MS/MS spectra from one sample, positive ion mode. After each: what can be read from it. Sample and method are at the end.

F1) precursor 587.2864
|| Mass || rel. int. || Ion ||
|| 299.1392 || 18.7 || C17H19N2O3+ ||
|| 301.1547 || 13.7 || C17H21N2O3+ ||
|| 333.1837 || 37.1 || C21H23N3O+• ||
|| 343.1656 || 21.8 || C19H23N2O4+ ||
|| 346.1915 || 50.6 || C22H24N3O+ ||
|| 348.2074 || 73.2 || C22H26N3O+ ||
|| 349.2103 || 10.3 ||  ||
|| 392.1977 || 30.8 || C23H26N3O3+ ||
|| 406.2131 || 37.6 || C24H28N3O3+ ||
|| 421.2372 || 26.0 || C27H33O4+ ||
|| 464.2187 || 100.0 || C26H30N3O5+ ||
|| 465.2248 || 71.1 ||  ||
|| 466.2311 || 23.8 ||  ||
|| 587.2864 || 9.2 || C33H39N4O6+ precursor ||
Annotation: C33H39N4O6+; most likely C33H38N4O6 as [M+H]+. No structure assigned. Likely class: Tetrapyrroles and derivatives. Estimated probability 0.96. tR 3.7 min.
Chance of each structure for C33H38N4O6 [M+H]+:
C=CC1=C(C)C(Cc2[nH]c(C=c3[nH]c(=CC4=NC(=O)C(C)C4=CC)c(C)c3CCC(=O)O)c(CCC(=O)O)c2C)NC1=O (0.22)
not listed (0.78)

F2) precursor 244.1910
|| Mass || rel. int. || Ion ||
|| 81.0701 || 10.4 || C6H9+ ||
|| 83.0857 || 8.6 || C6H11+ ||
|| 95.0856 || 9.6 || C7H11+ ||
|| 97.1013 || 6.1 || C7H13+ ||
|| 107.0857 || 6.7 || C8H11+ ||
|| 121.1015 || 5.9 || C9H13+ ||
|| 163.1483 || 14.2 || C12H19+ ||
|| 173.1328 || 4.6 || C13H17+ ||
|| 180.1750 || 30.9 || C12H22N+ ||
|| 181.1590 || 6.2 || C12H21O+ ||
|| 198.1858 || 4.6 || C12H24NO+ ||
|| 208.1700 || 10.9 || C13H22NO+ ||
|| 226.1803 || 100.0 || C13H24NO2+ ||
|| 227.1837 || 14.6 ||  ||
Annotation: C13H26NO3+; most likely C13H25NO3 as [M+H]+. No structure assigned. Likely class: Fatty Acyls. Estimated probability 0.98. tR 3.8 min.
Chance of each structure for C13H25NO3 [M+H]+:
13-amino-13-oxotridecanoic acid, NC(=O)CCCCCCCCCCCC(=O)O (in silico) (0.21)
not listed (0.79)

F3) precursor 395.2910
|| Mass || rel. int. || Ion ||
|| 70.0655 || 100.0 || C4H8N+ ||
|| 81.0701 || 14.1 || C6H9+ ||
|| 87.0918 || 51.8 || C4H11N2+ ||
|| 88.0758 || 13.3 || C4H10NO+ ||
|| 157.1015 || 7.2 || C12H13+ ||
|| 175.1123 || 7.9 || C12H15O+ ||
|| 245.1902 || 12.6 || C17H25O+ ||
|| 330.2437 || 30.1 || C21H32NO2+ ||
|| 359.2697 || 43.0 || C22H35N2O2+ ||
|| 360.2529 || 10.9 ||  ||
|| 360.2732 || 13.6 ||  ||
|| 377.2806 || 67.2 || C22H37N2O3+ ||
|| 378.2836 || 13.6 ||  ||
|| 395.2914 || 22.4 || C22H39N2O4+ precursor ||
Annotation: C22H39N2O4+; most likely C22H38N2O4 as [M+H]+. No structure assigned. Estimated probability 0.81. tR 3.8 min.

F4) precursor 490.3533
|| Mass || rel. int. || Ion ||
|| 70.0655 || 19.6 || C4H8N+ ||
|| 135.0809 || 17.2 || C9H11O+ ||
|| 161.0963 || 12.1 || C11H13O+ ||
|| 161.1327 || 32.8 || C12H17+ ||
|| 255.2108 || 27.0 || C19H27+ ||
|| 273.2216 || 59.4 || C19H29O+ ||
|| 274.2250 || 12.6 ||  ||
|| 383.2961 || 25.8 || C26H39O2+ ||
|| 412.3213 || 34.2 || C27H42NO2+ ||
|| 429.3195 || 13.3 ||  ||
|| 430.3320 || 100.0 || C27H44NO3+ ||
|| 431.3356 || 26.3 ||  ||
|| 472.3428 || 12.2 || C29H46NO4+ ||
|| 490.3527 || 68.0 || C29H48NO5+ precursor ||
Annotation: Composition C29H48NO5+; not identified further. Likely class: Steroids and steroid derivatives. Estimated probability 1.00. tR 3.8 min.

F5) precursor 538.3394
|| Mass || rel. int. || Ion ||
|| 84.0445 || 16.7 || C4H6NO+ ||
|| 130.0503 || 41.1 || C5H8NO3+ ||
|| 148.0608 || 100.0 || C5H10NO4+ ||
|| 158.0811 || 11.7 ||  ||
|| 164.9207 || 12.7 ||  ||
|| 209.1329 || 24.6 || C16H17+ ||
|| 213.1643 || 15.1 || C16H21+ ||
|| 227.1433 || 20.8 || C16H19O+ ||
|| 227.1796 || 12.2 || C17H23+ ||
|| 319.2424 || 30.4 ||  ||
|| 320.2457 || 12.0 ||  ||
|| 337.2529 || 61.0 ||  ||
|| 338.2561 || 16.5 ||  ||
|| 484.3064 || 39.6 || C29H42NO5+ ||
Annotation: C29H47NO8, [M+H]+: Glu-CA or an isomer (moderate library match). CC(CCC(=O)NC(CCC(=O)O)C(=O)O)C1CCC2C3C(O)CC4CC(O)CCC4(C)C3CC(O)C12C Ambiguous: Glu-aMCA (CC(CCC(=O)NC(CCC(=O)O)C(=O)O)C1CCC2C3C(O)C(O)C4CC(O)CCC4(C)C3CCC12C) fits too. tR 3.8 min.

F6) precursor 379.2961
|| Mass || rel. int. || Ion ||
|| 67.0546 || 8.6 || C5H7+ ||
|| 72.0811 || 49.4 || C4H10N+ ||
|| 81.0701 || 12.1 || C6H9+ ||
|| 147.0808 || 11.5 || C10H11O+ ||
|| 163.0756 || 10.0 || C10H11O2+ ||
|| 175.0758 || 9.9 || C11H11O2+ ||
|| 245.1902 || 13.4 || C17H25O+ ||
|| 273.1850 || 12.8 ||  ||
|| 290.2116 || 11.2 || C18H28NO2+ ||
|| 344.2587 || 42.8 || C22H34NO2+ ||
|| 345.2620 || 10.0 ||  ||
|| 361.2853 || 100.0 || C22H37N2O2+ ||
|| 362.2886 || 28.1 ||  ||
|| 379.2957 || 28.2 || C22H39N2O3+ precursor ||
Annotation: C22H39N2O3+; most likely C22H38N2O3 as [M+H]+. No structure assigned. Estimated probability 0.89. tR 3.9 min.

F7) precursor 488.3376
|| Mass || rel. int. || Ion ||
|| 70.0655 || 24.5 || C4H8N+ ||
|| 100.0759 || 8.5 || C5H10NO+ ||
|| 121.0651 || 14.5 || C8H9O+ ||
|| 161.1327 || 34.2 || C12H17+ ||
|| 271.2058 || 67.2 || C19H27O+ ||
|| 272.2090 || 14.4 ||  ||
|| 381.2788 || 29.2 || C26H37O2+ ||
|| 382.2823 || 9.3 ||  ||
|| 410.3058 || 25.9 || C27H40NO2+ ||
|| 411.3102 || 9.0 ||  ||
|| 428.3163 || 100.0 || C27H42NO3+ ||
|| 429.3197 || 29.6 ||  ||
|| 430.3310 || 11.4 ||  ||
|| 488.3373 || 47.6 || C29H46NO5+ precursor ||
Annotation: Composition C29H46NO5+; not identified further. Likely class: Steroids and steroid derivatives. Estimated probability 1.00. tR 3.9 min.

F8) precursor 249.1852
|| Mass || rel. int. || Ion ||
|| 67.0546 || 22.4 || C5H7+ ||
|| 79.0544 || 26.3 || C6H7+ ||
|| 81.0701 || 21.9 || C6H9+ ||
|| 93.0700 || 60.5 || C7H9+ ||
|| 95.0856 || 24.5 || C7H11+ ||
|| 107.0857 || 59.9 || C8H11+ ||
|| 119.0859 || 15.8 || C9H11+ ||
|| 121.1015 || 82.6 || C9H13+ ||
|| 135.1171 || 27.3 || C10H15+ ||
|| 137.0965 || 15.7 || C9H13O+ ||
|| 182.0502 || 16.3 ||  ||
|| 213.1641 || 14.5 || C16H21+ ||
|| 231.1748 || 14.7 || C16H23O+ ||
|| 249.1849 || 100.0 || C16H25O2+ precursor ||
Annotation: Composition C16H25O2+; not identified further. Estimated probability 1.00. tR 3.9 min.

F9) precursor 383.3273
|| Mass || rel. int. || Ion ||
|| 55.0548 || 5.6 || C4H7+ ||
|| 67.0546 || 10.5 || C5H7+ ||
|| 70.0654 || 26.4 || C4H8N+ ||
|| 72.0811 || 68.8 || C4H10N+ ||
|| 73.0651 || 7.7 || C4H9O+ ||
|| 81.0701 || 13.0 || C6H9+ ||
|| 93.0699 || 6.9 || C7H9+ ||
|| 98.0601 || 5.5 || C5H8NO+ ||
|| 109.1014 || 7.1 || C8H13+ ||
|| 135.1172 || 6.8 || C10H15+ ||
|| 348.2901 || 59.6 || C22H38NO2+ ||
|| 349.2934 || 22.0 ||  ||
|| 365.3164 || 100.0 || C22H41N2O2+ ||
|| 366.3200 || 37.1 ||  ||
Annotation: C22H43N2O3+; most likely C22H42N2O3 as [M+H]+. No structure assigned. Estimated probability 0.94. tR 3.9 min.

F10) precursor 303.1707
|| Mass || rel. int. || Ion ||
|| 90.9768 || 3.2 ||  ||
|| 124.0761 || 23.3 || C7H10NO+ ||
|| 138.0917 || 3.0 ||  ||
|| 166.0866 || 3.5 ||  ||
|| 180.1023 || 100.0 || C10H14NO2+ ||
|| 181.1057 || 12.1 ||  ||
|| 243.1495 || 27.4 || C15H19N2O+ ||
|| 244.1529 || 4.6 ||  ||
|| 303.1706 || 33.8 || C17H23N2O3+ precursor ||
Annotation: Composition C17H23N2O3+; not identified further. Likely class: Tetrapyrroles and derivatives. Estimated probability 0.97. tR 4.0 min.

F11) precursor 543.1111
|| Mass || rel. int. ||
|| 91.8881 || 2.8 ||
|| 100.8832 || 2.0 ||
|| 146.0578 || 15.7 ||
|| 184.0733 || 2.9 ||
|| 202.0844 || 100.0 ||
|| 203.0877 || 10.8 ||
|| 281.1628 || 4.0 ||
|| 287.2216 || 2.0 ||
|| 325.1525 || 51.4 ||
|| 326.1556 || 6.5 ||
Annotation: Unknown. tR 4.0 min.

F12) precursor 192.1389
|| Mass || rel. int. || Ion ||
|| 58.0656 || 4.2 || C3H8N+ ||
|| 59.0497 || 5.0 || C3H7O+ ||
|| 100.0758 || 6.8 || C5H10NO+ ||
|| 110.0088 || 6.8 ||  ||
|| 119.0495 || 100.0 || C8H7O+ ||
|| 120.0528 || 8.7 ||  ||
|| 128.0196 || 45.3 ||  ||
|| 129.0203 || 3.7 ||  ||
|| 130.0170 || 3.5 ||  ||
|| 135.0444 || 6.9 ||  ||
|| 135.1172 || 10.4 || C10H15+ ||
|| 146.0303 || 5.1 ||  ||
|| 149.0601 || 4.1 ||  ||
|| 192.1387 || 76.6 || C12H18NO+ precursor ||
Annotation: Composition C12H18NO+; not identified further. Likely class: Benzene and substituted derivatives. Estimated probability 1.00. tR 4.0 min.

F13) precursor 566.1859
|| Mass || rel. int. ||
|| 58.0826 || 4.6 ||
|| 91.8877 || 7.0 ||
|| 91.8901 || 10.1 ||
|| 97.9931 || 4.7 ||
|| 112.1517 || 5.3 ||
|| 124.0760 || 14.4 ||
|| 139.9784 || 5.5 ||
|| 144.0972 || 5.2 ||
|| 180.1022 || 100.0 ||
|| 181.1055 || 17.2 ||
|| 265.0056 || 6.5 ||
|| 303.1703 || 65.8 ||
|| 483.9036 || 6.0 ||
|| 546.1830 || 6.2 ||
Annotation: No annotation. tR 4.0 min.

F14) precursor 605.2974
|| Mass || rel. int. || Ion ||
|| 124.0761 || 14.5 || C7H10NO+ ||
|| 164.9211 || 41.9 ||  ||
|| 166.0869 || 9.1 || C9H12NO2+ ||
|| 180.1022 || 100.0 || C10H14NO2+ ||
|| 181.1056 || 7.5 ||  ||
|| 285.1234 || 15.2 || C16H17N2O3+ ||
|| 299.1394 || 38.1 || C17H19N2O3+ ||
|| 301.1191 || 10.5 || C16H17N2O4+ ||
|| 301.1546 || 43.0 || C17H21N2O3+ ||
|| 302.1595 || 9.4 ||  ||
|| 303.1713 || 28.5 || C17H23N2O3+ ||
|| 399.2220 || 7.0 ||  ||
|| 480.2128 || 9.9 || C26H30N3O6+ ||
|| 482.5728 || 7.1 ||  ||
Annotation: C33H41N4O7+; most likely C33H40N4O7 as [M+H]+. No structure assigned. Likely class: Tetrapyrroles and derivatives. Estimated probability 0.91. tR 4.0 min.

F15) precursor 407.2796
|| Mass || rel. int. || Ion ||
|| 147.1171 || 9.3 || C11H15+ ||
|| 199.1487 || 10.1 || C15H19+ ||
|| 213.1642 || 17.5 || C16H21+ ||
|| 243.1382 || 49.1 ||  ||
|| 244.1415 || 8.5 ||  ||
|| 271.1690 || 10.5 ||  ||
|| 307.2424 || 41.9 || C23H31+ ||
|| 308.2457 || 13.0 ||  ||
|| 335.2373 || 29.4 || C24H31O+ ||
|| 353.2479 || 100.0 || C24H33O2+ ||
|| 354.2513 || 29.5 ||  ||
|| 371.2587 || 24.8 || C24H35O3+ ||
|| 372.2620 || 8.8 ||  ||
|| 389.2691 || 11.2 || C24H37O4+ ||
Annotation: Level 2: 3-alpha-7-beta-12-keto | C24H38O5 | [M+H]+ | CC(CCC(=O)O)C1CCC2C3C(O)CC4CC(O)CCC4(C)C3CC(=O)C12C. Class: Lipids and lipid-like molecules > Steroids and steroid derivatives. tR 4.0 min.

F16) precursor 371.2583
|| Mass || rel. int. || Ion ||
|| 81.0701 || 25.9 || C6H9+ ||
|| 107.0857 || 26.0 || C8H11+ ||
|| 119.0860 || 20.8 || C9H11+ ||
|| 121.1015 || 23.7 || C9H13+ ||
|| 145.1017 || 20.1 || C11H13+ ||
|| 213.1643 || 21.3 || C16H21+ ||
|| 215.1792 || 32.2 || C16H23+ ||
|| 309.2582 || 100.0 || C23H33+ ||
|| 335.2372 || 25.3 || C24H31O+ ||
|| 337.2531 || 27.7 ||  ||
|| 353.2475 || 44.1 || C24H33O2+ ||
|| 354.2513 || 19.3 ||  ||
|| 355.2635 || 84.5 ||  ||
|| 371.2581 || 28.1 || C24H35O3+ precursor ||
Annotation: Composition C24H35O3+; not identified further. Likely class: Steroids and steroid derivatives. Estimated probability 0.98. Possibly an in-source product of F15. tR 4.0 min.

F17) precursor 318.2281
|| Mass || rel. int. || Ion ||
|| 67.0546 || 13.6 || C5H7+ ||
|| 81.0702 || 32.5 || C6H9+ ||
|| 95.0855 || 30.7 || C7H11+ ||
|| 109.1015 || 31.2 || C8H13+ ||
|| 121.1015 || 19.2 || C9H13+ ||
|| 123.1172 || 18.8 || C9H15+ ||
|| 135.1171 || 18.2 || C10H15+ ||
|| 188.0473 || 20.1 ||  ||
|| 201.1645 || 51.0 || C15H21+ ||
|| 219.1747 || 50.0 || C15H23O+ ||
|| 235.0423 || 26.2 ||  ||
|| 237.1850 || 100.0 || C15H25O2+ ||
|| 238.1885 || 13.1 ||  ||
|| 265.1801 || 13.8 || C16H25O3+ ||
Annotation: C16H32NO5+; most likely C16H28O5 as [M+NH4]+. No structure assigned. Estimated probability 0.95. tR 4.0 min.

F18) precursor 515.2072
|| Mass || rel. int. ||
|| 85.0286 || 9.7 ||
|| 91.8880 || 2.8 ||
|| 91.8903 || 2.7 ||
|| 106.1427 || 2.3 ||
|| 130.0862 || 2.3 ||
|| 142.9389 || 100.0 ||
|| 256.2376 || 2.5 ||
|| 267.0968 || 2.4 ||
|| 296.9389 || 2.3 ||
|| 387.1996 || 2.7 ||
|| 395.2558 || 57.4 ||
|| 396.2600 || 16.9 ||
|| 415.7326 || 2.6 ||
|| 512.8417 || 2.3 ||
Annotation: No annotation. tR 4.1 min.

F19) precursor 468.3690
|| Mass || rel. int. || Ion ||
|| 109.1014 || 47.9 || C8H13+ ||
|| 145.1016 || 53.1 || C11H13+ ||
|| 171.1170 || 33.7 || C13H15+ ||
|| 251.1796 || 37.5 || C19H23+ ||
|| 253.1957 || 26.0 || C19H25+ ||
|| 279.2111 || 20.6 ||  ||
|| 297.2219 || 43.7 ||  ||
|| 361.2904 || 24.9 ||  ||
|| 379.3002 || 100.0 || C27H39O+ ||
|| 380.3032 || 32.7 ||  ||
|| 397.3103 || 77.5 || C27H41O2+ ||
|| 398.3144 || 25.5 ||  ||
|| 415.3209 || 55.9 || C27H43O3+ ||
|| 433.3325 || 21.6 || C27H45O4+ ||
Annotation: C27H50NO5+; most likely C27H46O5 as [M+NH4]+. No structure assigned. Likely class: Steroids and steroid derivatives. Estimated probability 0.95. tR 4.1 min.

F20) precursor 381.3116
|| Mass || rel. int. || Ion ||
|| 69.0704 || 9.1 || C5H9+ ||
|| 72.0811 || 44.2 || C4H10N+ ||
|| 151.0761 || 9.9 || C9H11O2+ ||
|| 163.0760 || 14.5 || C10H11O2+ ||
|| 247.2062 || 6.2 || C17H27O+ ||
|| 257.1904 || 5.2 ||  ||
|| 275.2016 || 11.0 ||  ||
|| 292.2272 || 32.5 || C18H30NO2+ ||
|| 345.2914 || 8.0 || C22H37N2O+ ||
|| 346.2744 || 35.7 || C22H36NO2+ ||
|| 347.2780 || 13.3 ||  ||
|| 363.3012 || 100.0 || C22H39N2O2+ ||
|| 364.3048 || 20.2 ||  ||
|| 381.3121 || 35.3 || C22H41N2O3+ precursor ||
Annotation: C22H41N2O3+; most likely C22H40N2O3 as [M+H]+. No structure assigned. Estimated probability 0.93. tR 4.1 min.

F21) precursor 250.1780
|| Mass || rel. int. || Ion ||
|| 59.0496 || 43.0 || C3H7O+ ||
|| 67.0548 || 6.0 || C5H7+ ||
|| 69.9827 || 4.2 ||  ||
|| 81.0821 || 4.5 ||  ||
|| 87.0441 || 4.7 || C4H7O2+ ||
|| 87.0721 || 4.3 ||  ||
|| 91.8887 || 8.1 ||  ||
|| 95.0858 || 4.7 || C7H11+ ||
|| 123.0808 || 4.7 || C8H11O+ ||
|| 139.8403 || 4.1 ||  ||
|| 175.1125 || 5.7 ||  ||
|| 191.1068 || 6.4 ||  ||
|| 205.1223 || 5.1 ||  ||
|| 250.1779 || 100.0 || C13H25NNaO2+ precursor ||
Annotation: Composition C13H25NNaO2+; not identified further. This ion alone may not settle the call. Estimated probability 0.98. tR 4.1 min.

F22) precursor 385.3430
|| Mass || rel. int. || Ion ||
|| 72.0811 || 47.3 || C4H10N+ ||
|| 81.0702 || 9.0 || C6H9+ ||
|| 83.0858 || 6.3 || C6H11+ ||
|| 91.8892 || 7.8 ||  ||
|| 93.0700 || 6.8 || C7H9+ ||
|| 95.0857 || 6.7 || C7H11+ ||
|| 109.1014 || 6.4 || C8H13+ ||
|| 121.1014 || 10.2 || C9H13+ ||
|| 135.1175 || 9.3 || C10H15+ ||
|| 350.3058 || 70.5 || C22H40NO2+ ||
|| 351.3089 || 16.8 ||  ||
|| 367.3323 || 100.0 || C22H43N2O2+ ||
|| 368.3363 || 23.2 ||  ||
|| 385.3425 || 19.6 || C22H45N2O3+ precursor ||
Annotation: C22H45N2O3+; most likely C22H44N2O3 as [M+H]+. No structure assigned. Estimated probability 0.95. tR 4.1 min.

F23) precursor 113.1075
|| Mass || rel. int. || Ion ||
|| 55.0548 || 7.1 || C4H7+ ||
|| 58.0656 || 22.3 || C3H8N+ ||
|| 68.0499 || 10.1 || C4H6N+ ||
|| 70.0655 || 100.0 || C4H8N+ ||
|| 71.0295 || 73.6 ||  ||
|| 72.0811 || 50.0 || C4H10N+ ||
|| 72.9375 || 16.2 ||  ||
|| 79.0544 || 9.2 ||  ||
|| 80.0346 || 16.6 ||  ||
|| 85.0761 || 12.9 || C4H9N2+ ||
|| 86.0603 || 9.0 ||  ||
|| 96.0809 || 99.2 || C6H10N+ ||
|| 97.0843 || 10.7 ||  ||
|| 113.1075 || 64.6 || C6H13N2+ precursor ||
Annotation: Composition C6H13N2+; not identified further. Estimated probability 1.00. tR 4.2 min.

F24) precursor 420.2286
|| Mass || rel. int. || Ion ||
|| 124.0761 || 2.6 ||  ||
|| 130.0655 || 26.2 || C9H8N+ ||
|| 131.0688 || 3.1 ||  ||
|| 166.0865 || 60.4 || C9H12NO2+ ||
|| 167.0898 || 6.3 ||  ||
|| 180.1022 || 19.0 || C10H14NO2+ ||
|| 181.1056 || 2.5 ||  ||
|| 291.1706 || 10.3 || C16H23N2O3+ ||
|| 295.1443 || 100.0 || C18H19N2O2+ ||
|| 296.1478 || 23.9 ||  ||
|| 297.1501 || 2.8 ||  ||
|| 303.1709 || 5.7 || C17H23N2O3+ ||
Annotation: Best ion formula, uncertain: C25H30N3O3+. Estimated probability 0.61. tR 4.2 min.

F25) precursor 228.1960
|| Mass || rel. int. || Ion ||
|| 55.0548 || 18.5 || C4H7+ ||
|| 67.0546 || 31.3 || C5H7+ ||
|| 69.0702 || 19.3 || C5H9+ ||
|| 81.0701 || 37.1 || C6H9+ ||
|| 83.0857 || 47.5 || C6H11+ ||
|| 95.0856 || 100.0 || C7H11+ ||
|| 97.1014 || 30.7 || C7H13+ ||
|| 109.1014 || 55.7 || C8H13+ ||
|| 119.0859 || 16.1 || C9H11+ ||
|| 133.1016 || 19.4 || C10H13+ ||
|| 175.1485 || 64.9 || C13H19+ ||
|| 193.1594 || 30.6 || C13H21O+ ||
|| 212.2378 || 16.2 ||  ||
|| 228.1960 || 15.2 || C13H26NO2+ precursor ||
Annotation: Composition C13H26NO2+; not identified further. Likely class: Fatty Acyls. Estimated probability 1.00. tR 4.2 min.

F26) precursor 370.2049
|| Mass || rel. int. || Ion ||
|| 69.0703 || 18.7 || C5H9+ ||
|| 81.0702 || 23.3 || C6H9+ ||
|| 95.0856 || 14.9 || C7H11+ ||
|| 116.0708 || 44.9 || C5H10NO2+ ||
|| 119.0858 || 22.5 || C9H11+ ||
|| 132.0117 || 100.0 || C4H6NO2S+ ||
|| 133.1017 || 12.9 || C10H13+ ||
|| 189.1645 || 12.8 || C14H21+ ||
|| 264.1784 || 21.0 || C16H26NS+ ||
|| 310.1838 || 86.7 || C17H28NO2S+ ||
|| 311.1875 || 17.0 ||  ||
|| 324.1994 || 62.7 || C18H30NO2S+ ||
|| 325.2032 || 13.6 ||  ||
|| 370.2053 || 86.6 || C19H32NO4S+ precursor ||
Annotation: C19H32NO4S+; most likely C19H31NO4S as [M+H]+. No structure assigned. Likely class: Carboxylic acids and derivatives. Estimated probability 0.87. tR 4.2 min.

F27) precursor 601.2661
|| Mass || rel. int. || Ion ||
|| 87.0758 || 2.7 ||  ||
|| 91.8895 || 2.6 ||  ||
|| 133.0473 || 2.4 ||  ||
|| 142.9394 || 3.4 ||  ||
|| 200.1147 || 2.9 ||  ||
|| 243.1130 || 3.1 ||  ||
|| 262.9221 || 3.0 ||  ||
|| 285.1237 || 14.7 || C16H17N2O3+ ||
|| 299.1393 || 100.0 || C17H19N2O3+ ||
|| 300.1423 || 14.3 ||  ||
|| 301.1551 || 4.7 || C17H21N2O3+ ||
|| 303.1344 || 10.5 || C16H19N2O4+ ||
|| 349.0687 || 2.9 ||  ||
|| 366.0274 || 3.0 ||  ||
Annotation: Composition C33H37N4O7+; not identified further. Likely class: Tetrapyrroles and derivatives. Estimated probability 0.95. tR 4.2 min.

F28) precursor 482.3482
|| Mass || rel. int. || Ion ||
|| 143.0858 || 9.9 || C11H11+ ||
|| 145.1016 || 24.4 || C11H13+ ||
|| 169.1013 || 26.1 || C13H13+ ||
|| 183.1174 || 11.1 || C14H15+ ||
|| 225.1639 || 9.3 || C17H21+ ||
|| 251.1795 || 17.8 || C19H23+ ||
|| 265.1956 || 9.3 || C20H25+ ||
|| 283.2058 || 13.1 ||  ||
|| 329.2112 || 28.1 ||  ||
|| 365.2841 || 21.4 || C26H37O+ ||
|| 411.2896 || 100.0 || C27H39O3+ ||
|| 412.2932 || 28.8 ||  ||
|| 429.2990 || 30.5 ||  ||
|| 447.3115 || 18.8 || C27H43O5+ ||
Annotation: C27H48NO6+; most likely C27H44O6 as [M+NH4]+. No structure assigned. Likely class: Steroids and steroid derivatives. Estimated probability 0.93. tR 4.2 min.
Chance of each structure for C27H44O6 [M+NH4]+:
Ecdysone, CC(C(O)CCC(C)(C)O)C1CCC2(O)C3=CC(=O)C4CC(O)C(O)CC4(C)C3CCC12C (0.15)
Ponasterone A, CC(C)CCC(O)C(C)(O)C1CCC2(O)C3=CC(=O)C4CC(O)C(O)CC4(C)C3CCC12C (0.08)
CC(=CCCC(C)C1CCC2C3C(O)CC4CC(O)CC(O)C4(C)C3CC(O)C12C)C(=O)O (0.03)
not listed (0.74)

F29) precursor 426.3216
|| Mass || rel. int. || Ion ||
|| 145.1014 || 3.9 || C11H13+ ||
|| 147.1171 || 3.4 || C11H15+ ||
|| 159.1169 || 5.7 || C12H15+ ||
|| 199.1487 || 4.0 || C15H19+ ||
|| 209.1328 || 3.5 || C16H17+ ||
|| 213.1641 || 8.1 || C16H21+ ||
|| 227.1795 || 3.8 || C17H23+ ||
|| 245.1537 || 6.6 ||  ||
|| 319.2421 || 5.6 ||  ||
|| 337.2527 || 7.0 || C24H33O+ ||
|| 355.2633 || 100.0 || C24H35O2+ ||
|| 356.2666 || 29.1 ||  ||
|| 373.2739 || 32.9 || C24H37O3+ ||
|| 374.2772 || 10.3 ||  ||
Annotation: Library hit: cholic acid; C24H40O5; [M+NH4]+; C(CC(=O)O)C(C)C1CCC2C3C(O)CC4CC(O)CCC4(C)C3CC(O)C12C. (Lipids and lipid-like molecules / Steroids and steroid derivatives). tR 4.3 min.

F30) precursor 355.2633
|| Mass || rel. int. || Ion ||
|| 81.0701 || 21.0 || C6H9+ ||
|| 95.0856 || 21.1 || C7H11+ ||
|| 105.0700 || 14.0 || C8H9+ ||
|| 107.0857 || 22.3 || C8H11+ ||
|| 121.1014 || 19.2 || C9H13+ ||
|| 133.1014 || 18.1 || C10H13+ ||
|| 135.1172 || 22.8 || C10H15+ ||
|| 145.1015 || 13.7 || C11H13+ ||
|| 147.1172 || 18.3 || C11H15+ ||
|| 159.1170 || 16.5 || C12H15+ ||
|| 161.1327 || 14.3 || C12H17+ ||
|| 213.1641 || 14.3 || C16H21+ ||
|| 215.1796 || 15.8 || C16H23+ ||
|| 355.2635 || 100.0 || C24H35O2+ precursor ||
Annotation: Composition C24H35O2+; not identified further. Likely class: Steroids and steroid derivatives. Estimated probability 1.00. tR 4.3 min.

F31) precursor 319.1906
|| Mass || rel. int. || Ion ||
|| 125.0964 || 7.0 || C8H13O+ ||
|| 149.0964 || 13.6 || C10H13O+ ||
|| 165.0913 || 100.0 || C10H13O2+ ||
|| 166.0947 || 12.7 ||  ||
|| 177.0913 || 11.9 || C11H13O2+ ||
|| 189.0913 || 9.0 || C12H13O2+ ||
|| 191.1073 || 5.1 || C12H15O2+ ||
|| 203.1072 || 23.7 || C13H15O2+ ||
|| 273.1848 || 5.1 || C18H25O2+ ||
|| 283.1692 || 22.0 || C19H23O2+ ||
|| 284.1729 || 4.4 ||  ||
|| 301.1801 || 25.5 || C19H25O3+ ||
|| 302.1835 || 7.0 ||  ||
|| 319.1906 || 7.9 || C19H27O4+ precursor ||
Annotation: Composition C19H27O4+; not identified further. Estimated probability 1.00. tR 4.3 min.

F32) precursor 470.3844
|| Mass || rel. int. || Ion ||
|| 109.1014 || 20.7 || C8H13+ ||
|| 145.1017 || 15.3 || C11H13+ ||
|| 147.1172 || 16.3 || C11H15+ ||
|| 159.1170 || 20.1 || C12H15+ ||
|| 161.1326 || 32.5 || C12H17+ ||
|| 213.1638 || 12.7 || C16H21+ ||
|| 255.2111 || 27.4 || C19H27+ ||
|| 273.2213 || 53.2 ||  ||
|| 363.3050 || 17.8 ||  ||
|| 381.3155 || 100.0 || C27H41O+ ||
|| 382.3191 || 39.4 ||  ||
|| 399.3261 || 62.3 || C27H43O2+ ||
|| 400.3291 || 14.6 ||  ||
|| 417.3372 || 38.0 || C27H45O3+ ||
Annotation: C27H52NO5+; most likely C27H48O5 as [M+NH4]+. No structure assigned. Likely class: Steroids and steroid derivatives. Estimated probability 0.98. tR 4.4 min.
Chance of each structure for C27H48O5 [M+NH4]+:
5beta-Bufol, CC(CCCC(C)(O)CO)C1CCC2C3C(O)CC4CC(O)CCC4(C)C3CC(O)C12C (0.14)
5b-Cholestane-3a,7a,12a,24,25-pentol, CC(CCC(O)C(C)(C)O)C1CCC2C3C(O)CC4CC(O)CCC4(C)C3CC(O)C12C (0.08)
5b-Cholestane-3a,7a,12a,23R,25-pentol, CC(CC(O)CC(C)(C)O)C1CCC2C3C(O)CC4CC(O)CCC4(C)C3CC(O)C12C (0.05)
5beta-cholestane-3alpha,7alpha,12alpha,24,26-pentol, CC(CO)C(O)CCC(C)C1CCC2C3C(O)CC4CC(O)CCC4(C)C3CC(O)C12C (0.04)
not listed (0.69)

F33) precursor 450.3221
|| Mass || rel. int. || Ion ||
|| 76.0396 || 41.6 || C2H6NO2+ ||
|| 107.0858 || 15.5 || C8H11+ ||
|| 135.1172 || 19.4 || C10H15+ ||
|| 147.1172 || 15.0 || C11H15+ ||
|| 158.0813 || 20.9 || C7H12NO3+ ||
|| 161.1326 || 18.6 || C12H17+ ||
|| 201.1645 || 13.3 || C15H21+ ||
|| 211.1485 || 19.0 || C16H19+ ||
|| 215.1795 || 16.1 || C16H23+ ||
|| 229.1592 || 13.2 || C16H21O+ ||
|| 321.2581 || 33.9 || C24H33+ ||
|| 339.2687 || 42.6 || C24H35O+ ||
|| 414.3008 || 100.0 || C26H40NO3+ ||
|| 415.3036 || 32.1 ||  ||
Annotation: [M+H]+ of C26H43NO5. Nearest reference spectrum Glycoursodeoxycholic acid, C12CC(O)CCC1(C)C1CCC3(C)C(C(C)CCC(=O)NCC(=O)O)CCC3C1C(O)C2; the fit is partial, so an isomer is as likely. The spectrum does not separate it from glycodeoxycholic acid (CC(CCC(=O)NCC(=O)O)C1CCC2C3CCC4CC(O)CCC4(C)C3CC(O)C12C). Compound class: Lipids and lipid-like molecules / Steroids and steroid derivatives. tR 4.4 min.

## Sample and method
Sample origin: Homo sapiens
Instrument: Q Exactive
Study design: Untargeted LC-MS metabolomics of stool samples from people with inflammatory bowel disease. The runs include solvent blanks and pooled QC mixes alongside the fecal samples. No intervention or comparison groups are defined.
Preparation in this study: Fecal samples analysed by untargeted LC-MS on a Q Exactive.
Material: feces
Clinical group: inflammatory bowel disease
Study: IBD Stool Samples Metabolomics
